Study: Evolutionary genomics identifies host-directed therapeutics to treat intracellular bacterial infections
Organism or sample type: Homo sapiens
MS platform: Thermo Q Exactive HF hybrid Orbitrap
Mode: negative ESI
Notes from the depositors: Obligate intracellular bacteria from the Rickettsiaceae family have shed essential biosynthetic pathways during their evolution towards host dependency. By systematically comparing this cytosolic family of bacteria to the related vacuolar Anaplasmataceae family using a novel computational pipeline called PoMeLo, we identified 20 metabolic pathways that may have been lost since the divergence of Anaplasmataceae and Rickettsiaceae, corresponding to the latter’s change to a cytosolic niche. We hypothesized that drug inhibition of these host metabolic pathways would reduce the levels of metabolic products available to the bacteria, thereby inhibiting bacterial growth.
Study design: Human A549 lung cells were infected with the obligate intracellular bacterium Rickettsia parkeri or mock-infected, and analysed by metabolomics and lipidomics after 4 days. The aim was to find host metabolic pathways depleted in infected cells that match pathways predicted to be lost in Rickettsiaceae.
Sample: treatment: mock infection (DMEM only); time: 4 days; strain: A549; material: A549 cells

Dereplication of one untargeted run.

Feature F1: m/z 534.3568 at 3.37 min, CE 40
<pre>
[55.9945 0.049]
[78.9580 0.154] O3P-
[196.0377 0.110] C5H11NO5P-
[301.7780 0.093]
[336.2995 0.048]
[337.2697 0.042]
[337.3111 1.000] C22H41O2-
[337.3533 0.093]
[534.3565 0.472] C27H53NO7P- (precursor)
</pre>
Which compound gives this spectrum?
lysophosphatidylethanolamine; LPE 22:1; C27H54NO7P; [M-H]-.

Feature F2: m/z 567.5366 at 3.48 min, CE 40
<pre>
[59.9075 0.078]
[109.9865 0.085]
[110.9107 0.093]
[123.9031 0.096]
[127.8875 0.094]
[208.7801 0.093]
[283.2643 1.000] C18H35O2-
[301.7870 0.155]
[478.8071 0.090]
</pre>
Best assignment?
The ion is C36H71O4-. (p = 0.95)

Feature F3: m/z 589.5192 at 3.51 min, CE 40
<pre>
[61.9873 0.244]
[245.8094 0.071]
[283.2646 1.000] C18H35O2-
[301.7887 0.304]
[508.4477 0.070]
[538.0958 0.062]
[589.5168 0.650] C36H70NaO4- (precursor)
</pre>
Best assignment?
The ion is C36H70NaO4-. This ion alone may not settle the call. (p = 0.91)

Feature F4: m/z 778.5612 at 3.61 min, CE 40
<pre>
[78.9579 0.174]
[253.2166 1.000] C16H29O2-
[430.6587 0.154]
[718.5377 0.793] C39H77NO8P- (loss of C2H4O2)
</pre>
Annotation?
The ion is C41H81NO10P-. Class: Glycerophospholipids. (p = 0.97)

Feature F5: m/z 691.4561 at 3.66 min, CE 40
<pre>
[119.9978 0.067]
[227.2012 0.974] C14H27O2-
[253.2174 1.000] C16H29O2-
[264.9832 0.070]
[274.9575 0.080]
[301.7802 0.109]
[301.8124 0.094]
[362.4194 0.071]
[579.2649 0.072]
[597.1241 0.082]
[691.4539 0.490] C36H68O10P- (precursor)
</pre>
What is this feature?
C36H68O10P-; most likely C36H69O10P as [M-H]-. No structure assigned. (p = 0.93)

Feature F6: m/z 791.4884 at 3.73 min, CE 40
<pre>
[59.0126 0.045]
[78.9578 0.054]
[152.9947 0.059] C3H6O5P-
[253.2173 1.000] C16H29O2-
[283.2428 0.121] C21H31-
[327.2332 0.475] C22H31O2-
[791.4863 0.266] C44H72O10P- (precursor)
</pre>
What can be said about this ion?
Level 3: PG 16:1_22:6 | C44H73O10P | [M-H]-. Double-bond positions are not determined.

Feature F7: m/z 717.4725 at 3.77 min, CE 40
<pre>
[227.2010 0.118] C14H27O2-
[253.2172 1.000] C16H29O2-
[279.2332 0.112] C18H31O2-
[281.2475 0.055] C18H33O2-
[717.4716 0.230] C38H70O10P- (precursor)
</pre>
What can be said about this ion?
Lipid: PG 16:1_16:1 (C38H71O10P, [M-H]-). Double-bond positions are not determined.

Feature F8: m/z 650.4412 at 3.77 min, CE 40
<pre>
[66.0465 0.133]
[90.9703 0.122]
[179.8122 0.125]
[217.1239 0.131] C14H17O2-
[269.8431 0.146]
[286.6976 0.139]
[301.7945 0.349]
[365.3412 1.000] C24H45O2-
[435.8693 0.120]
[551.2042 0.134]
[590.4183 0.838] C31H61NO7P- (loss of C2H4O2)
[633.7118 0.168]
</pre>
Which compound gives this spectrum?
LPC 24:1, C32H64NO7P, [M+HCOO]-; lysophosphatidylcholine by its class-specific fragments. The chain is known only by its carbons and double bonds.

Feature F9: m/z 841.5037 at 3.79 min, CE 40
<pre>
[59.0127 0.109]
[78.9582 0.088] O3P-
[152.9954 0.116] C3H6O5P-
[259.2445 0.061]
[283.2421 0.197] C21H31-
[301.7922 0.056]
[303.2330 1.000] C20H31O2-
[327.2330 0.686] C22H31O2-
[841.5063 0.279] C48H74O10P- (precursor)
</pre>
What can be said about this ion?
Fragments are those of a phosphatidylglycerol (or its isomer BMP). Mass fits PG 20:4_22:6, C48H75O10P, as [M-H]-. Double-bond positions are not determined.

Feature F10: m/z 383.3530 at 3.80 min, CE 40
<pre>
[301.7811 0.033]
[335.3324 0.031] C23H43O- (loss of CH4O2)
[337.3477 0.520] C23H45O- (loss of CH2O2)
[383.3531 1.000] C24H47O3- (precursor)
</pre>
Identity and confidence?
The ion is C24H47O3-. Class: Fatty Acyls. (p = 0.98)

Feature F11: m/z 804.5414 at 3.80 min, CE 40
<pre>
[70.9730 0.064]
[78.9577 0.863]
[96.9686 0.088] H2O4P-
[149.0796 0.060]
[152.9947 0.579] C3H6O5P-
[281.2484 0.401] C18H33O2-
[299.2594 1.000] C18H35O3-
[301.8072 0.146]
[435.2531 0.278] C28H35O4-
[453.2602 0.072] C21H42O8P-
[717.5092 0.731]
[804.5350 0.141] C42H79NO11P- (precursor)
</pre>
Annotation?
Lipid PS 36:1;O (C42H80NO11P, [M-H]-); chains and positions are not fixed. (p = 0.97)

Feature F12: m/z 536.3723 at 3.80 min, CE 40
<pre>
[53.0585 0.044]
[57.9535 0.041]
[78.9580 0.173] O3P-
[100.9624 0.043]
[140.0112 0.062] C2H7NO4P-
[196.0374 0.085] C5H11NO5P-
[295.0503 0.047]
[301.7812 0.088]
[322.3699 0.048]
[339.3269 1.000] C22H43O2-
[362.8961 0.049]
[536.3715 0.492] C27H55NO7P- (precursor)
</pre>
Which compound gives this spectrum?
Level 3: LPE 22:0 | C27H56NO7P | [M-H]-. Branching and the place of the chain on the backbone are not determined.

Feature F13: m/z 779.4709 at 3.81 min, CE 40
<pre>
[78.9578 0.742]
[124.9559 0.160]
[136.1461 0.153]
[152.9949 0.280] C3H6O5P-
[225.1860 0.384] C14H25O2-
[241.0107 0.376] C6H10O8P-
[255.2328 0.581] C16H31O2-
[301.7828 0.245]
[310.0031 0.163]
[555.4265 0.194] C32H59O7-
[639.0841 0.192]
[779.4728 1.000] C39H72O13P- (precursor)
</pre>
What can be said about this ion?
[M-H]- of PI 14:1_16:0, C39H73O13P (rule-based lipid annotation).

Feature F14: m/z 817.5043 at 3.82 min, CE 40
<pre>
[78.9580 0.050] O3P-
[152.9950 0.064] C3H6O5P-
[279.2328 1.000] C18H31O2-
[283.2428 0.129] C21H31-
[301.7972 0.059]
[327.2328 0.473] C22H31O2-
[817.5051 0.185] C46H74O10P- (precursor)
</pre>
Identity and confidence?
Head-group and chain ions give phosphatidylglycerol (or its isomer BMP): PG 18:2_22:6, C46H75O10P, [M-H]-.

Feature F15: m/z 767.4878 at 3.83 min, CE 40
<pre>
[59.0128 0.086] C2H3O2-
[67.0444 0.072]
[78.9583 0.080] O3P-
[152.9954 0.118] C3H6O5P-
[165.0703 0.072] C13H9-
[251.2036 0.148]
[253.2175 1.000] C16H29O2-
[267.0316 0.080]
[277.2184 0.102]
[279.2342 0.090]
[301.7712 0.102]
[301.8116 0.191]
[303.2333 0.747] C20H31O2-
[305.2495 0.126]
[393.3246 0.072]
[396.9956 0.073]
[553.9945 0.065]
[767.4866 0.411] C42H72O10P- (precursor)
</pre>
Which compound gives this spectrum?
[M-H]- of PG 16:1_20:4, C42H73O10P (rule-based lipid annotation).

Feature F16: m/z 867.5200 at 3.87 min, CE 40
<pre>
[78.9580 0.155] O3P-
[152.9955 0.096] C3H6O5P-
[178.1356 0.051]
[221.1105 0.048]
[283.2441 0.206]
[285.2579 0.114] C21H33-
[301.7937 0.161]
[327.2323 0.728] C22H31O2-
[329.2484 1.000] C22H33O2-
[520.3565 0.051]
[593.9173 0.049]
[867.5240 0.324] C50H76O10P- (precursor)
</pre>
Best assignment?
Head-group and chain ions give phosphatidylglycerol (or its isomer BMP): PG 22:5_22:6, C50H77O10P, [M-H]-. Chain lengths come from the fragments; sn-positions and double-bond positions are open.

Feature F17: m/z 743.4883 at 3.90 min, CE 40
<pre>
[152.9951 0.046] C3H6O5P-
[227.2013 0.074] C14H27O2-
[251.2006 0.101] C16H27O2-
[253.2171 1.000] C16H29O2-
[279.2327 0.981] C18H31O2-
[281.2490 0.114] C18H33O2-
[301.7868 0.065]
[743.4872 0.404] C40H72O10P- (precursor)
</pre>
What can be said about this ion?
Level 3: PG 16:1_18:2 | C40H73O10P | [M-H]-. Chain lengths come from the fragments; sn-positions and double-bond positions are open.

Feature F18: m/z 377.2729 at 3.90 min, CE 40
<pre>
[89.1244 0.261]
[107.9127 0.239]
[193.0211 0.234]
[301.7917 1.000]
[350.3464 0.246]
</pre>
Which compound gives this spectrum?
Unassigned.
